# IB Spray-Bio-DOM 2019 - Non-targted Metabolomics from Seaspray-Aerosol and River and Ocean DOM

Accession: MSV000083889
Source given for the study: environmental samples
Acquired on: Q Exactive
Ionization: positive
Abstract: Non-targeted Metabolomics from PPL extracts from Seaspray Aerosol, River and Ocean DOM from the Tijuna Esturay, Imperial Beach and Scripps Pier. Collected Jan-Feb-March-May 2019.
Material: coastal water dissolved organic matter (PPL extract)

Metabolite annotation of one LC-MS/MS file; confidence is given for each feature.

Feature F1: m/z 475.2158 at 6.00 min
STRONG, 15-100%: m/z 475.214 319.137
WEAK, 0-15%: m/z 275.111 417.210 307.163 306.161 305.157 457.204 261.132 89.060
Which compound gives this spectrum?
No confident match or formula.

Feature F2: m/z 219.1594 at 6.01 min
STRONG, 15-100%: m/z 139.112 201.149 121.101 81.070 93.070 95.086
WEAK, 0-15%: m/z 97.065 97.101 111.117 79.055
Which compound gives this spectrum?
C11H23O4+; most likely C11H22O4 as [M+H]+. No structure assigned.
Peak assignments: 201.149 C11H21O3+ loss of H2O; 139.112 C9H15O+ loss of C2H8O3; 121.101 C9H13+ loss of C2H10O4; 111.117 C8H15+; 97.101 C7H13+; 97.065 C6H9O+; 95.086 C7H11+; 93.070 C7H9+; 81.070 C6H9+; 79.055 C6H7+
Ranked candidates for C11H22O4 [M+H]+: 0.16 2-hydroxyethyl 3-hydroxynonanoate, CCCCCCC(O)CC(=O)OCCO; 0.12 O=C(CCCCCCCCO)OCCO (in silico); 0.72 none of these

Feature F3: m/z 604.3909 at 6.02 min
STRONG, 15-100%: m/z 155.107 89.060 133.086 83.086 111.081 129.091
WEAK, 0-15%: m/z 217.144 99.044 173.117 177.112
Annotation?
C27H58NO13+; most likely C27H54O13 as [M+NH4]+. No structure assigned.
Peak assignments: 217.144 C11H21O4+; 173.117 C9H17O3+; 155.107 C9H15O2+; 129.091 C7H13O2+; 111.081 C7H11O+; 99.044 C5H7O2+; 89.060 C4H9O2+; 83.086 C6H11+

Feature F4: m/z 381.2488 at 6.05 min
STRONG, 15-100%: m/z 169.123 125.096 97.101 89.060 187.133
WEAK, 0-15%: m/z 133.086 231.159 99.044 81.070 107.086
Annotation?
C18H37O8+; most likely C18H36O8 as [M+H]+. No structure assigned. Likely class: Fatty Acyls.
Peak assignments: 231.159 C12H23O4+; 187.133 C10H19O3+; 169.123 C10H17O2+; 125.096 C8H13O+; 107.086 C8H11+; 99.044 C5H7O2+; 97.101 C7H13+; 89.060 C4H9O2+; 81.070 C6H9+

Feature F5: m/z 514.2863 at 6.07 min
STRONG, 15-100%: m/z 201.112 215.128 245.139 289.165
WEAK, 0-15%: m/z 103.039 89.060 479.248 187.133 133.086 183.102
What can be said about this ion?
C22H44NO12+; most likely C22H40O12 as [M+NH4]+. No structure assigned. Likely class: Carboxylic acids and derivatives.
Peak assignments: 289.165 C14H25O6+; 245.139 C12H21O5+; 215.128 C11H19O4+; 201.112 C10H17O4+; 187.133 C10H19O3+; 183.102 C10H15O3+; 103.039 C4H7O3+; 89.060 C4H9O2+

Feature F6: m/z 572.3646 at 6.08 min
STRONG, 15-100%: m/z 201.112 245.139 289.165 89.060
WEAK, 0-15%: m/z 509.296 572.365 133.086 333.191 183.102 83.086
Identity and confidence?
C26H54NO12+; most likely C26H50O12 as [M+NH4]+. No structure assigned.
Peak assignments: 572.365 C26H54NO12+ (precursor); 509.296 C24H45O11+ loss of C2H9NO; 289.165 C14H25O6+; 245.139 C12H21O5+; 201.112 C10H17O4+; 183.102 C10H15O3+; 89.060 C4H9O2+; 83.086 C6H11+

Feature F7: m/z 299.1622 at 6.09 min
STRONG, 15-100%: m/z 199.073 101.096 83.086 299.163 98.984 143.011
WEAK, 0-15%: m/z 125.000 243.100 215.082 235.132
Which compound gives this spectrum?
Formula C12H27O6P, ion [M+H]+. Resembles Bis(2-butoxyethyl) hydrogen phosphate (CCCCOCCOP(=O)(O)OCCOCCCC) but not peak for peak; possibly an isomer.
Peak assignments: 299.163 C12H28O6P+ (precursor); 243.100 C8H20O6P+ loss of C4H8; 199.073 C6H16O5P+; 143.011 C2H8O5P+; 101.096 C6H13O+; 98.984 H4O4P+; 83.086 C6H11+

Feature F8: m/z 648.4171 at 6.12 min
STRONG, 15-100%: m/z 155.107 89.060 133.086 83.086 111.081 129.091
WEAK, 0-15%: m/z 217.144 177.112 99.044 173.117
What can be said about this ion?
C29H62NO14+; most likely C29H58O14 as [M+NH4]+. No structure assigned.
Peak assignments: 217.144 C11H21O4+; 173.117 C9H17O3+; 155.107 C9H15O2+; 129.091 C7H13O2+; 111.081 C7H11O+; 99.044 C5H7O2+; 89.060 C4H9O2+; 83.086 C6H11+

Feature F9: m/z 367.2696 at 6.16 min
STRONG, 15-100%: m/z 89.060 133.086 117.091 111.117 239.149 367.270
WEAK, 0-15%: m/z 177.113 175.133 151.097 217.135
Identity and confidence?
The ion is C18H39O7+. Likely class: Organooxygen compounds.
Peak assignments: 367.270 C18H39O7+ (precursor); 239.149 C10H23O6+; 175.133 C9H19O3+; 151.097 C6H15O4+; 117.091 C6H13O2+; 111.117 C8H15+; 89.060 C4H9O2+

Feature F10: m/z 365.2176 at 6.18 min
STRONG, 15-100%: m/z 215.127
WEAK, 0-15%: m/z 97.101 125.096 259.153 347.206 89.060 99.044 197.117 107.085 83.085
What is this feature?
C17H33O8+; most likely C17H32O8 as [M+H]+. No structure assigned.
Peak assignments: 215.127 C11H19O4+; 125.096 C8H13O+; 97.101 C7H13+
Ranked candidates for C17H32O8 [M+H]+: 0.20 O=C(O)CCCCCCCC(=O)OCCOCCOCCOCCO (in silico); 0.03 bis[2-(2-hydroxyethoxy)ethyl] nonanedioate, O=C(CCCCCCCC(=O)OCCOCCO)OCCOCCO; 0.77 none of these

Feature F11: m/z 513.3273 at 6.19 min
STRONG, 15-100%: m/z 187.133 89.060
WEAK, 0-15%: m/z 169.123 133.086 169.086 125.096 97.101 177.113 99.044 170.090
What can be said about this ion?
The ion is C24H49O11+.
Peak assignments: 187.133 C10H19O3+; 169.123 C10H17O2+; 89.060 C4H9O2+

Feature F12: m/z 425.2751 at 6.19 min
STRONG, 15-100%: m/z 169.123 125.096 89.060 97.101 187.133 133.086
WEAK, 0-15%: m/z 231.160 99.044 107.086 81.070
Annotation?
C20H41O9+; most likely C20H40O9 as [M+H]+. No structure assigned. Likely class: Fatty Acyls.
Peak assignments: 231.160 C12H23O4+; 187.133 C10H19O3+; 169.123 C10H17O2+; 125.096 C8H13O+; 107.086 C8H11+; 99.044 C5H7O2+; 97.101 C7H13+; 89.060 C4H9O2+; 81.070 C6H9+

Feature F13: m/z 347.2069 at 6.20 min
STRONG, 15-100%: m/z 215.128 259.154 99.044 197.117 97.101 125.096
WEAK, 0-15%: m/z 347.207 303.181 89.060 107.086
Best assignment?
The ion is C17H31O7+.
Peak assignments: 347.207 C17H31O7+ (precursor); 303.181 C15H27O6+ loss of C2H4O; 259.154 C13H23O5+ loss of C4H8O2; 215.128 C11H19O4+; 197.117 C11H17O3+; 125.096 C8H13O+; 107.086 C8H11+; 99.044 C5H7O2+; 97.101 C7H13+; 89.060 C4H9O2+

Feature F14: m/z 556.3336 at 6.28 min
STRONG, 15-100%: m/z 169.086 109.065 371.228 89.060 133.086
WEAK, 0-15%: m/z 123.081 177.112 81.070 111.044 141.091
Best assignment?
C25H50NO12+; most likely C25H46O12 as [M+NH4]+. No structure assigned.
Peak assignments: 371.228 C16H35O9+; 169.086 C9H13O3+; 141.091 C8H13O2+; 123.081 C8H11O+; 111.044 C6H7O2+; 109.065 C7H9O+; 89.060 C4H9O2+; 81.070 C6H9+

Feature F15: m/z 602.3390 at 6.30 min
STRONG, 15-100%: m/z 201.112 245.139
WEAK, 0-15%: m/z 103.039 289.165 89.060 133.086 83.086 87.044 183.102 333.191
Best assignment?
C26H52NO14+; most likely C26H48O14 as [M+NH4]+. No structure assigned.
Peak assignments: 289.165 C14H25O6+; 245.139 C12H21O5+; 201.112 C10H17O4+; 183.102 C10H15O3+; 103.039 C4H7O3+; 89.060 C4H9O2+; 87.044 C4H7O2+; 83.086 C6H11+
Ranked candidates for C26H48O14 [M+NH4]+: 0.16 O=C(O)CCCCCCC(=O)OCCOCCOCCOCCOCCOCCOCCOCCOCC(=O)O (in silico); 0.84 none of these

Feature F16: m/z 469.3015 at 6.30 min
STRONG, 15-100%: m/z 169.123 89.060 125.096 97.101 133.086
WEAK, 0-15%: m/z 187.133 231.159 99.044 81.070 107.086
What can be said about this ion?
C22H45O10+; most likely C22H44O10 as [M+H]+. No structure assigned. Likely class: Fatty Acyls.
Peak assignments: 231.159 C12H23O4+; 187.133 C10H19O3+; 169.123 C10H17O2+; 125.096 C8H13O+; 107.086 C8H11+; 99.044 C5H7O2+; 97.101 C7H13+; 89.060 C4H9O2+; 81.070 C6H9+

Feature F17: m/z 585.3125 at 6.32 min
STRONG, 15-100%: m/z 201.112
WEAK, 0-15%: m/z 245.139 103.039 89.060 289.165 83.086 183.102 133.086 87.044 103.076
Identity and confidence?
The ion is C26H49O14+. This ion alone may not settle the call.
Peak assignments: 289.165 C14H25O6+; 245.139 C12H21O5+; 201.112 C10H17O4+; 183.102 C10H15O3+; 103.076 C5H11O2+; 103.039 C4H7O3+; 89.060 C4H9O2+; 87.044 C4H7O2+; 83.086 C6H11+

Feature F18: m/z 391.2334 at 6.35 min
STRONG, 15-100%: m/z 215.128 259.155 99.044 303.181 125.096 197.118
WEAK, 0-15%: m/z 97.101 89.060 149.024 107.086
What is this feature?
Best ion formula, uncertain: C19H35O8+.
Peak assignments: 303.181 C15H27O6+ loss of C4H8O2; 259.155 C13H23O5+; 215.128 C11H19O4+; 197.118 C11H17O3+; 149.024 C8H5O3+; 125.096 C8H13O+; 107.086 C8H11+; 99.044 C5H7O2+; 97.101 C7H13+; 89.060 C4H9O2+

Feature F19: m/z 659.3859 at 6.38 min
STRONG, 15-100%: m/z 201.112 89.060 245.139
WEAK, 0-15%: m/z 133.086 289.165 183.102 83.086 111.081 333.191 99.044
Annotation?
The ion is C30H59O15+.
Peak assignments: 333.191 C16H29O7+; 289.165 C14H25O6+; 245.139 C12H21O5+; 201.112 C10H17O4+; 183.102 C10H15O3+; 111.081 C7H11O+; 99.044 C5H7O2+; 89.060 C4H9O2+; 83.086 C6H11+

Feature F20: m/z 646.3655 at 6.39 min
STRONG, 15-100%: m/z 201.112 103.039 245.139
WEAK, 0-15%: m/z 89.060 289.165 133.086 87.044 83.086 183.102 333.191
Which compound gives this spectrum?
C28H56NO15+; most likely C28H52O15 as [M+NH4]+. No structure assigned. Likely class: Carboxylic acids and derivatives.
Peak assignments: 333.191 C16H29O7+; 289.165 C14H25O6+; 245.139 C12H21O5+; 201.112 C10H17O4+; 183.102 C10H15O3+; 103.039 C4H7O3+; 89.060 C4H9O2+; 87.044 C4H7O2+; 83.086 C6H11+
Ranked candidates for C28H52O15 [M+NH4]+: 0.17 O=C(O)CCCCCCC(=O)OCCOCCOCCOCCOCCOCCOCCOCCOCCOCC(=O)O (in silico); 0.83 none of these

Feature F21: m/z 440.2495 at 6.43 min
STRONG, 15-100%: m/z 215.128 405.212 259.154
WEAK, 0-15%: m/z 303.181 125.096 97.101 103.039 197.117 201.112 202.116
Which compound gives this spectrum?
C19H38NO10+; most likely C19H34O10 as [M+NH4]+. No structure assigned.
Peak assignments: 405.212 C19H33O9+ loss of H2O + NH3; 303.181 C15H27O6+; 259.154 C13H23O5+; 215.128 C11H19O4+; 125.096 C8H13O+; 103.039 C4H7O3+; 97.101 C7H13+

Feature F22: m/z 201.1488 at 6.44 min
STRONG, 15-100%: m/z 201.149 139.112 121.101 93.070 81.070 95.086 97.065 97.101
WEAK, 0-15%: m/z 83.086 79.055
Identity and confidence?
The ion is C11H21O3+.
Peak assignments: 201.149 C11H21O3+ (precursor); 139.112 C9H15O+ loss of C2H6O2; 121.101 C9H13+ loss of C2H8O3; 97.101 C7H13+; 97.065 C6H9O+; 95.086 C7H11+; 93.070 C7H9+; 83.086 C6H11+; 81.070 C6H9+; 79.055 C6H7+

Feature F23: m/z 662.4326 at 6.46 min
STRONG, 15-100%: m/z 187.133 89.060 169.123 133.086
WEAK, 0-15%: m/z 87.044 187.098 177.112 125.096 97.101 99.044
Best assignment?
C30H64NO14+; most likely C30H60O14 as [M+NH4]+. No structure assigned. Likely class: Fatty Acyls.
Peak assignments: 187.133 C10H19O3+; 169.123 C10H17O2+; 125.096 C8H13O+; 89.060 C4H9O2+; 87.044 C4H7O2+
Ranked candidates for C30H60O14 [M+NH4]+: 0.16 O=C(CCCCCCCO)OCCOCCOCCOCCOCCOCCOCCOCCOCCOCCOCCO (in silico); 0.84 none of these

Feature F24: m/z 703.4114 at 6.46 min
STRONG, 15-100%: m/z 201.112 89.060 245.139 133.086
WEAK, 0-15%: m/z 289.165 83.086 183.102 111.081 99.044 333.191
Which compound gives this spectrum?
The ion is C32H63O16+.
Peak assignments: 333.191 C16H29O7+; 289.165 C14H25O6+; 245.139 C12H21O5+; 201.112 C10H17O4+; 183.102 C10H15O3+; 111.081 C7H11O+; 99.044 C5H7O2+; 89.060 C4H9O2+; 83.086 C6H11+

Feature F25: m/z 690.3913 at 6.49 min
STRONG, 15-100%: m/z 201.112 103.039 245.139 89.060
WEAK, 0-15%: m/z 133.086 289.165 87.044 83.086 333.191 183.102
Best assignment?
C30H60NO16+; most likely C30H56O16 as [M+NH4]+. No structure assigned.
Peak assignments: 333.191 C16H29O7+; 289.165 C14H25O6+; 245.139 C12H21O5+; 201.112 C10H17O4+; 183.102 C10H15O3+; 103.039 C4H7O3+; 89.060 C4H9O2+; 87.044 C4H7O2+; 83.086 C6H11+
Ranked candidates for C30H56O16 [M+NH4]+: 0.16 O=C(O)CCCCCCC(=O)OCCOCCOCCOCCOCCOCCOCCOCCOCCOCCOCC(=O)O (in silico); 0.84 none of these

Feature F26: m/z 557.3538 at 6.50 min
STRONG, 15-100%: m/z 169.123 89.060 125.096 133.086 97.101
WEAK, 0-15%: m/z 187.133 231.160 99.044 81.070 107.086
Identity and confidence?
The ion is C26H53O12+. Likely class: Fatty Acyls.
Peak assignments: 231.160 C12H23O4+; 187.133 C10H19O3+; 169.123 C10H17O2+; 125.096 C8H13O+; 107.086 C8H11+; 99.044 C5H7O2+; 97.101 C7H13+; 89.060 C4H9O2+; 81.070 C6H9+

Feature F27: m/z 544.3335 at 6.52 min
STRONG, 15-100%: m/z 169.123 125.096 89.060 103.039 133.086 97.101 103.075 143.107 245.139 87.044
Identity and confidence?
C24H50NO12+; most likely C24H46O12 as [M+NH4]+. No structure assigned.
Peak assignments: 245.139 C12H21O5+; 169.123 C10H17O2+; 143.107 C8H15O2+; 125.096 C8H13O+; 103.075 C5H11O2+; 103.039 C4H7O3+; 97.101 C7H13+; 89.060 C4H9O2+; 87.044 C4H7O2+

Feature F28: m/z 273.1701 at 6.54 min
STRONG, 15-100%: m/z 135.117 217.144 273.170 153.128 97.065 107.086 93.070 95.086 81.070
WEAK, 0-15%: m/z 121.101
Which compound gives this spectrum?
C14H25O5+; most likely C14H24O5 as [M+H]+. No structure assigned.
Peak assignments: 273.170 C14H25O5+ (precursor); 217.144 C11H21O4+ loss of C3H4O; 153.128 C10H17O+; 135.117 C10H15+; 121.101 C9H13+; 107.086 C8H11+; 97.065 C6H9O+; 95.086 C7H11+; 93.070 C7H9+; 81.070 C6H9+

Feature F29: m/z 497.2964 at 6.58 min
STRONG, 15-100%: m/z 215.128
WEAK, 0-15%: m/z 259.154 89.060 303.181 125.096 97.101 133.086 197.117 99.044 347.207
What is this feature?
C23H45O11+; most likely C23H44O11 as [M+H]+. No structure assigned.
Peak assignments: 303.181 C15H27O6+; 259.154 C13H23O5+; 215.128 C11H19O4+; 125.096 C8H13O+; 97.101 C7H13+; 89.060 C4H9O2+
Ranked candidates for C23H44O11 [M+H]+: 0.08 O=C(CCCCCCCC(=O)OCCOCCOCCOCCO)OCCOCCOCCO (in silico); 0.05 O=C(O)CCCCCCCC(=O)OCCOCCOCCOCCOCCOCCOCCO (in silico); 0.87 none of these

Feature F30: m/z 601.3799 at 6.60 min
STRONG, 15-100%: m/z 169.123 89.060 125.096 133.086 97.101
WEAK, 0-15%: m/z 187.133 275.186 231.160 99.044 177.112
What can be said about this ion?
The ion is C28H57O13+. Likely class: Fatty Acyls.
Peak assignments: 275.186 C14H27O5+; 231.160 C12H23O4+; 187.133 C10H19O3+; 169.123 C10H17O2+; 125.096 C8H13O+; 99.044 C5H7O2+; 97.101 C7H13+; 89.060 C4H9O2+
